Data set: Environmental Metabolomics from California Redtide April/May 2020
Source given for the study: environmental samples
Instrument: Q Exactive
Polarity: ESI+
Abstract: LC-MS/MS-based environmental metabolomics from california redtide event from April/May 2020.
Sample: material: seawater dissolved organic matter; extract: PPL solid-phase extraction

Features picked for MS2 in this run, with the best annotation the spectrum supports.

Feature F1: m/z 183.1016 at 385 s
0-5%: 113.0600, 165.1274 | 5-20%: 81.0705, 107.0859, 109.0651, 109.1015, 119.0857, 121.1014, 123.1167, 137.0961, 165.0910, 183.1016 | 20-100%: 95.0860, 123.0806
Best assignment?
The ion is C10H15O3+.
Assigned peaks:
  183.1016 precursor
  165.0910 C10H13O2+ (loss of H2O)
  119.0857 C9H11+ (loss of CH2O2 + H2O)
  113.0600 C6H9O2+ (loss of C4H6O)
  109.1015 C8H13+ (loss of C2H2O3)
  109.0651 C7H9O+ (loss of C3H6O2)
  107.0859 C8H11+ (loss of C2H4O3)
  95.0860 C7H11+ (loss of C3H4O3)
  81.0705 C6H9+

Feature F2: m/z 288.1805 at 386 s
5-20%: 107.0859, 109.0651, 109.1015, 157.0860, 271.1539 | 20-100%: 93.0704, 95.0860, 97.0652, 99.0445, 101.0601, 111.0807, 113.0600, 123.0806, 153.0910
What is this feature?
The ion is C14H26NO5+.
Assigned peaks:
  271.1539 C14H23O5+ (loss of NH3)
  157.0860 C8H13O3+
  153.0910 C9H13O2+
  113.0600 C6H9O2+
  111.0807 C7H11O+
  109.1015 C8H13+
  109.0651 C7H9O+
  107.0859 C8H11+
  101.0601 C5H9O2+
  99.0445 C5H7O2+
  97.0652 C6H9O+
  95.0860 C7H11+
  93.0704 C7H9+

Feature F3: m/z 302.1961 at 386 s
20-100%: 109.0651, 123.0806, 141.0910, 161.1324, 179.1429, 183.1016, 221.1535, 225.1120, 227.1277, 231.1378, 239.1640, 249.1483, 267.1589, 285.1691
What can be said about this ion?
C15H28NO5+; most likely C15H24O5 as [M+NH4]+. No structure assigned.
Assigned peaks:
  249.1483 C15H21O3+ (loss of 2 H2O + NH3)
  239.1640 C14H23O3+ (loss of CH5NO2)
  231.1378 C15H19O2+ (loss of H9NO3)
  227.1277 C12H19O4+ (loss of C3H9NO)
  225.1120 C12H17O4+ (loss of C3H11NO)
  221.1535 C14H21O2+ (loss of CH7NO3)
  183.1016 C10H15O3+
  179.1429 C12H19O+
  161.1324 C12H17+
  141.0910 C8H13O2+
  109.0651 C7H9O+

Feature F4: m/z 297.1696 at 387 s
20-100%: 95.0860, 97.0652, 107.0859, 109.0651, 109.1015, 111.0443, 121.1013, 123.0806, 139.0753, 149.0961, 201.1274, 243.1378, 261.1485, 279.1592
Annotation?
The ion is C16H25O5+.
Assigned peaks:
  279.1592 C16H23O4+ (loss of H2O)
  261.1485 C16H21O3+ (loss of 2 H2O)
  243.1378 C16H19O2+ (loss of 3 H2O)
  201.1274 C14H17O+ (loss of C2H8O4)
  139.0753 C8H11O2+
  111.0443 C6H7O2+
  109.1015 C8H13+
  109.0651 C7H9O+
  107.0859 C8H11+
  97.0652 C6H9O+
  95.0860 C7H11+

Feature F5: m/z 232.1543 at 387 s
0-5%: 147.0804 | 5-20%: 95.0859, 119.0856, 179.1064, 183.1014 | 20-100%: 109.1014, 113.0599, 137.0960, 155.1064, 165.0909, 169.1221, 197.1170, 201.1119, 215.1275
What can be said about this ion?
C11H22NO4+; most likely C11H18O4 as [M+NH4]+. No structure assigned.
Assigned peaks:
  215.1275 C11H19O4+ (loss of NH3)
  201.1119 C10H17O4+ (loss of CH5N)
  197.1170 C11H17O3+ (loss of H2O + NH3)
  183.1014 C10H15O3+ (loss of CH7NO)
  179.1064 C11H15O2+ (loss of 2 H2O + NH3)
  169.1221 C10H17O2+ (loss of CH5NO2)
  165.0909 C10H13O2+ (loss of CH9NO2)
  155.1064 C9H15O2+ (loss of C2H7NO2)
  119.0856 C9H11+
  113.0599 C6H9O2+
  109.1014 C8H13+
  95.0859 C7H11+

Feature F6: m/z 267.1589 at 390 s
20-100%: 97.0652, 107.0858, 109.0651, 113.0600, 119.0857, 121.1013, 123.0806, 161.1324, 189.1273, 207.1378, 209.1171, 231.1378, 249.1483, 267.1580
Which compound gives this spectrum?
Unassigned.

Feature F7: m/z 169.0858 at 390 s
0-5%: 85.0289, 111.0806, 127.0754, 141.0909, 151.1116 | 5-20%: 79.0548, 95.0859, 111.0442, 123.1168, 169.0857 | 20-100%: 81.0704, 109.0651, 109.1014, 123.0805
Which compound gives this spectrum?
The ion is C9H13O3+.
Assigned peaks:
  169.0857 precursor
  127.0754 C7H11O2+ (loss of C2H2O)
  111.0806 C7H11O+ (loss of C2H2O2)
  111.0442 C6H7O2+ (loss of C3H6O)
  109.0651 C7H9O+ (loss of C2H4O2)
  95.0859 C7H11+ (loss of C2H2O3)
  81.0704 C6H9+ (loss of C3H4O3)
  79.0548 C6H7+ (loss of C3H6O3)

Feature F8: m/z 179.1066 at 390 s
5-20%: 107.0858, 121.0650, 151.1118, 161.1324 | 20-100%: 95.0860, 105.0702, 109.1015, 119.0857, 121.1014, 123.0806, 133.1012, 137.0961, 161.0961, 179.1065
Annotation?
The ion is C11H15O2+.
Assigned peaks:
  179.1065 precursor
  161.0961 C11H13O+ (loss of H2O)
  151.1118 C10H15O+ (loss of CO)
  121.0650 C8H9O+ (loss of C3H6O)
  119.0857 C9H11+ (loss of C2H4O2)
  109.1015 C8H13+ (loss of C3H2O2)
  107.0858 C8H11+ (loss of C3H4O2)
  105.0702 C8H9+ (loss of C3H6O2)
  95.0860 C7H11+ (loss of C4H4O2)

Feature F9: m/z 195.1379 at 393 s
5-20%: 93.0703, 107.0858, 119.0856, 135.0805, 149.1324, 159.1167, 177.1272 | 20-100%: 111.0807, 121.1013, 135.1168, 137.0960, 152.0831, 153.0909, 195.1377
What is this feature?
The ion is C12H19O2+.
Assigned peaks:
  195.1377 precursor
  177.1272 C12H17O+ (loss of H2O)
  159.1167 C12H15+ (loss of 2 H2O)
  153.0909 C9H13O2+ (loss of C3H6)
  152.0831 C9H12O2+•
  149.1324 C11H17+ (loss of CH2O2)
  119.0856 C9H11+ (loss of C3H8O2)
  111.0807 C7H11O+ (loss of C5H8O)
  107.0858 C8H11+ (loss of C4H8O2)
  93.0703 C7H9+

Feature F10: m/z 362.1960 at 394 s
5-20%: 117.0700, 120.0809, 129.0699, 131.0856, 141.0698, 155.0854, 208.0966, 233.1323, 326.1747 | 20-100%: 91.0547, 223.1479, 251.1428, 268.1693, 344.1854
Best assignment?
The ion is C20H28NO5+.
Assigned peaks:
  251.1428 C18H19O+
  233.1323 C18H17+
  223.1479 C17H19+
  208.0966 C11H14NO3+
  155.0854 C12H11+
  141.0698 C11H9+
  131.0856 C10H11+
  129.0699 C10H9+
  120.0809 C8H10N+
  117.0700 C9H9+
  91.0547 C7H7+

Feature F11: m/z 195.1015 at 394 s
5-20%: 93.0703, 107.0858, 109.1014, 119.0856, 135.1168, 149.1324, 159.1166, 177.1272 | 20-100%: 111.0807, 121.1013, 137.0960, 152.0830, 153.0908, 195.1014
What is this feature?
C11H15O3+; most likely C11H14O3 as [M+H]+. No structure assigned.
Assigned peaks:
  195.1014 precursor
  153.0908 C9H13O2+ (loss of C2H2O)
  152.0830 C9H12O2+•
  119.0856 C9H11+ (loss of C2H4O3)
  111.0807 C7H11O+ (loss of C4H4O2)
  109.1014 C8H13+ (loss of C3H2O3)
  107.0858 C8H11+ (loss of C3H4O3)
  93.0703 C7H9+

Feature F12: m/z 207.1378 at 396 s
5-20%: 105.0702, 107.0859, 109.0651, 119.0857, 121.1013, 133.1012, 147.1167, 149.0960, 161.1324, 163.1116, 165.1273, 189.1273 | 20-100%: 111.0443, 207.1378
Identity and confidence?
The ion is C13H19O2+.
Assigned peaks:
  207.1378 precursor
  189.1273 C13H17O+ (loss of H2O)
  165.1273 C11H17O+ (loss of C2H2O)
  163.1116 C11H15O+ (loss of C2H4O)
  161.1324 C12H17+ (loss of CH2O2)
  119.0857 C9H11+ (loss of C4H8O2)
  111.0443 C6H7O2+ (loss of C7H12)
  109.0651 C7H9O+ (loss of C6H10O)
  107.0859 C8H11+
  105.0702 C8H9+
